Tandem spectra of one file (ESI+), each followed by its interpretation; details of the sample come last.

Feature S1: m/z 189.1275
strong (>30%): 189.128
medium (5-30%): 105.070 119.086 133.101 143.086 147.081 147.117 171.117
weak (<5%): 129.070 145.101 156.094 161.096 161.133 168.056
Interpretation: Composition C13H17O+; not identified further. RT 9.5 min.
Peak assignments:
189.128 C13H17O+ precursor
171.117 C13H15+ (loss of H2O)
161.133 C12H17+ (loss of CO)
161.096 C11H13O+ (loss of C2H4)
156.094 C12H12+•
147.117 C11H15+ (loss of C2H2O)
147.081 C10H11O+ (loss of C3H6)
145.101 C11H13+ (loss of C2H4O)
143.086 C11H11+ (loss of C2H6O)
133.101 C10H13+ (loss of C3H4O)
129.070 C10H9+ (loss of C3H8O)
119.086 C9H11+ (loss of C4H6O)
105.070 C8H9+ (loss of C5H8O)

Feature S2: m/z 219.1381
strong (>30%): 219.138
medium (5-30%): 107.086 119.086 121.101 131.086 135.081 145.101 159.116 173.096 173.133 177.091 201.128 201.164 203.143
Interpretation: Composition C14H19O2+; not identified further. RT 9.5 min.
Peak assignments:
219.138 C14H19O2+ precursor
201.128 C14H17O+ (loss of H2O)
177.091 C11H13O2+ (loss of C3H6)
173.133 C13H17+ (loss of CH2O2)
173.096 C12H13O+ (loss of C2H6O)
159.116 C12H15+ (loss of C2H4O2)
145.101 C11H13+ (loss of C3H6O2)
135.081 C9H11O+ (loss of C5H8O)
131.086 C10H11+ (loss of C4H8O2)
121.101 C9H13+ (loss of C5H6O2)
119.086 C9H11+ (loss of C5H8O2)
107.086 C8H11+ (loss of C6H8O2)

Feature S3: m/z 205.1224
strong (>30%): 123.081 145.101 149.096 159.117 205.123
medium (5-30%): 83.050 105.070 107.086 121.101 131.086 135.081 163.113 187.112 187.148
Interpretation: Composition C13H17O2+; not identified further. RT 9.6 min.
Peak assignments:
205.123 C13H17O2+ precursor
187.112 C13H15O+ (loss of H2O)
163.113 C11H15O+ (loss of C2H2O)
159.117 C12H15+ (loss of CH2O2)
149.096 C10H13O+ (loss of C3H4O)
145.101 C11H13+ (loss of C2H4O2)
135.081 C9H11O+ (loss of C4H6O)
131.086 C10H11+ (loss of C3H6O2)
123.081 C8H11O+ (loss of C5H6O)
121.101 C9H13+ (loss of C4H4O2)
107.086 C8H11+ (loss of C5H6O2)
105.070 C8H9+ (loss of C5H8O2)
83.050 C5H7O+ (loss of C8H10O)

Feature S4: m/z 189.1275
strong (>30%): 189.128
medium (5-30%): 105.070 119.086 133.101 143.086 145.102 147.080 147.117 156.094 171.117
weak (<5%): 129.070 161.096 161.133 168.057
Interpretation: Composition C13H17O+; not identified further. RT 9.6 min.
Peak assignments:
189.128 C13H17O+ precursor
171.117 C13H15+ (loss of H2O)
161.133 C12H17+ (loss of CO)
161.096 C11H13O+ (loss of C2H4)
156.094 C12H12+•
147.117 C11H15+ (loss of C2H2O)
147.080 C10H11O+ (loss of C3H6)
145.102 C11H13+ (loss of C2H4O)
143.086 C11H11+ (loss of C2H6O)
133.101 C10H13+ (loss of C3H4O)
129.070 C10H9+ (loss of C3H8O)
119.086 C9H11+ (loss of C4H6O)
105.070 C8H9+ (loss of C5H8O)

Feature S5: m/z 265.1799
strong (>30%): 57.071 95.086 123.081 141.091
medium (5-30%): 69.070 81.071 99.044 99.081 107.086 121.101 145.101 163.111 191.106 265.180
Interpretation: Composition C16H25O3+; not identified further. RT 9.6 min.
Peak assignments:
265.180 C16H25O3+ precursor
191.106 C12H15O2+ (loss of C4H10O)
163.111 C11H15O+ (loss of C5H10O2)
145.101 C11H13+ (loss of C5H12O3)
141.091 C8H13O2+ (loss of C8H12O)
123.081 C8H11O+ (loss of C8H14O2)
121.101 C9H13+ (loss of C7H12O3)
107.086 C8H11+ (loss of C8H14O3)
99.081 C6H11O+ (loss of C10H14O2)
99.044 C5H7O2+ (loss of C11H18O)
95.086 C7H11+ (loss of C9H14O3)
81.071 C6H9+ (loss of C10H16O3)
69.070 C5H9+ (loss of C11H16O3)
57.071 C4H9+

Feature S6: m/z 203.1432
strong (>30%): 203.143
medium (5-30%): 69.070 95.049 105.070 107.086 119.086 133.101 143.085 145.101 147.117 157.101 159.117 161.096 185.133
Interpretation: Composition C14H19O+; not identified further. RT 9.6 min.
Peak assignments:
203.143 C14H19O+ precursor
185.133 C14H17+ (loss of H2O)
161.096 C11H13O+ (loss of C3H6)
159.117 C12H15+ (loss of C2H4O)
157.101 C12H13+ (loss of C2H6O)
147.117 C11H15+ (loss of C3H4O)
145.101 C11H13+ (loss of C3H6O)
143.085 C11H11+ (loss of C3H8O)
133.101 C10H13+ (loss of C4H6O)
119.086 C9H11+ (loss of C5H8O)
107.086 C8H11+ (loss of C6H8O)
105.070 C8H9+ (loss of C6H10O)
95.049 C6H7O+ (loss of C8H12)
69.070 C5H9+ (loss of C9H10O)

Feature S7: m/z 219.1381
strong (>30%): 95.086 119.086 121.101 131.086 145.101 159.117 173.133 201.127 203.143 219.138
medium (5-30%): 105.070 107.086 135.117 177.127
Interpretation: Composition C14H19O2+; not identified further. RT 9.6 min.
Peak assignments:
219.138 C14H19O2+ precursor
201.127 C14H17O+ (loss of H2O)
177.127 C12H17O+ (loss of C2H2O)
173.133 C13H17+ (loss of CH2O2)
159.117 C12H15+ (loss of C2H4O2)
145.101 C11H13+ (loss of C3H6O2)
135.117 C10H15+ (loss of C4H4O2)
131.086 C10H11+ (loss of C4H8O2)
121.101 C9H13+ (loss of C5H6O2)
119.086 C9H11+ (loss of C5H8O2)
107.086 C8H11+ (loss of C6H8O2)
105.070 C8H9+ (loss of C6H10O2)
95.086 C7H11+ (loss of C7H8O2)

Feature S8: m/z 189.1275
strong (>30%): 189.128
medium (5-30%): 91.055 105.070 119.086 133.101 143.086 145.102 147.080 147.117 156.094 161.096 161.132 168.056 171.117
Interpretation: Composition C13H17O+; not identified further. RT 9.7 min.
Peak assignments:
189.128 C13H17O+ precursor
171.117 C13H15+ (loss of H2O)
161.132 C12H17+ (loss of CO)
161.096 C11H13O+ (loss of C2H4)
156.094 C12H12+•
147.117 C11H15+ (loss of C2H2O)
147.080 C10H11O+ (loss of C3H6)
145.102 C11H13+ (loss of C2H4O)
143.086 C11H11+ (loss of C2H6O)
133.101 C10H13+ (loss of C3H4O)
119.086 C9H11+ (loss of C4H6O)
105.070 C8H9+ (loss of C5H8O)
91.055 C7H7+ (loss of C6H10O)

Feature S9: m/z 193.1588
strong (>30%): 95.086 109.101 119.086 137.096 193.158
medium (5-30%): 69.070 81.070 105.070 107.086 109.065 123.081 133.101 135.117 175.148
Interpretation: Composition C13H21O+; not identified further. RT 9.7 min.
Peak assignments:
193.158 C13H21O+ precursor
175.148 C13H19+ (loss of H2O)
137.096 C9H13O+ (loss of C4H8)
135.117 C10H15+ (loss of C3H6O)
133.101 C10H13+ (loss of C3H8O)
123.081 C8H11O+ (loss of C5H10)
119.086 C9H11+ (loss of C4H10O)
109.101 C8H13+ (loss of C5H8O)
109.065 C7H9O+ (loss of C6H12)
107.086 C8H11+ (loss of C5H10O)
105.070 C8H9+ (loss of C5H12O)
95.086 C7H11+ (loss of C6H10O)
81.070 C6H9+ (loss of C7H12O)
69.070 C5H9+ (loss of C8H12O)
Ranked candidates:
Ionone, CC(=O)C=CC1C(C)=CCCC1(C)C as [M+H]+ (0.08)
2-(3-hydroxy-3-methylbutyl)-4,4-dimethylcyclohex-2-en-1-one, CC(C)(O)CCC1=CC(C)(C)CCC1=O as [M+H-H2O]+ (0.04)
2-butyl-4,4-dimethyl-6-methylidenecyclohex-2-en-1-one, C=C1CC(C)(C)C=C(CCCC)C1=O as [M+H]+ (0.03)
something else (0.85)

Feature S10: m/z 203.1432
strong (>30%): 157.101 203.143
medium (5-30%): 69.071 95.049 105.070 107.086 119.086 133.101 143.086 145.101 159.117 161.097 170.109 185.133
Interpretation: Composition C14H19O+; not identified further. RT 9.7 min.
Peak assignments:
203.143 C14H19O+ precursor
185.133 C14H17+ (loss of H2O)
170.109 C13H14+•
161.097 C11H13O+ (loss of C3H6)
159.117 C12H15+ (loss of C2H4O)
157.101 C12H13+ (loss of C2H6O)
145.101 C11H13+ (loss of C3H6O)
143.086 C11H11+ (loss of C3H8O)
133.101 C10H13+ (loss of C4H6O)
119.086 C9H11+ (loss of C5H8O)
107.086 C8H11+ (loss of C6H8O)
105.070 C8H9+ (loss of C6H10O)
95.049 C6H7O+ (loss of C8H12)
69.071 C5H9+ (loss of C9H10O)

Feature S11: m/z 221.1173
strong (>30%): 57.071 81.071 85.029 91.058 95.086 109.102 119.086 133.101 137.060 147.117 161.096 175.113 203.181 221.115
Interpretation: Composition C13H17O3+; not identified further. RT 10.0 min.
Peak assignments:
175.113 C12H15O+ (loss of CH2O2)
161.096 C11H13O+ (loss of C2H4O2)
147.117 C11H15+ (loss of C2H2O3)
137.060 C8H9O2+ (loss of C5H8O)
133.101 C10H13+ (loss of C3H4O3)
119.086 C9H11+ (loss of C4H6O3)
109.102 C8H13+ (loss of C5H4O3)
95.086 C7H11+ (loss of C6H6O3)
85.029 C4H5O2+ (loss of C9H12O)
81.071 C6H9+ (loss of C7H8O3)
57.071 C4H9+ (loss of C9H8O3)

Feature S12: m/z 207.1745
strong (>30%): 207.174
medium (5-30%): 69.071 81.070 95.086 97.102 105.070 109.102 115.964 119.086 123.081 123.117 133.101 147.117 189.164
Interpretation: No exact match. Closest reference: 1-methyl-4-(6-methylhept-5-en-2-yl)-2,3-dioxabicyclo[2.2.2]oct-5-ene, CC(C)=CCCC(C)C12C=CC(C)(CC1)OO2 ([M+H-H2O]+ 219.1743), shifted by -12.0000 (-C). Ion formula C14H23O+. Treat the relationship as a lead only. RT 10.0 min.
Peak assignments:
207.174 C14H23O+ precursor
189.164 C14H21+ (loss of H2O)
147.117 C11H15+ (loss of C3H8O)
133.101 C10H13+ (loss of C4H10O)
123.117 C9H15+ (loss of C5H8O)
123.081 C8H11O+ (loss of C6H12)
119.086 C9H11+ (loss of C5H12O)
109.102 C8H13+ (loss of C6H10O)
105.070 C8H9+ (loss of C6H14O)
97.102 C7H13+ (loss of C7H10O)
95.086 C7H11+ (loss of C7H12O)
81.070 C6H9+ (loss of C8H14O)
69.071 C5H9+ (loss of C9H14O)

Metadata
Source given for the study: environmental samples
Mass spectrometer: Q Exactive HF
Preparation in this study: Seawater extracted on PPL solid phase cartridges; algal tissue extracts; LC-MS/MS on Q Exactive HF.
Sample: material: seawater dissolved organic matter; setting: kelp forest site 2; extract: PPL solid phase extraction; water position: Benthos
Project: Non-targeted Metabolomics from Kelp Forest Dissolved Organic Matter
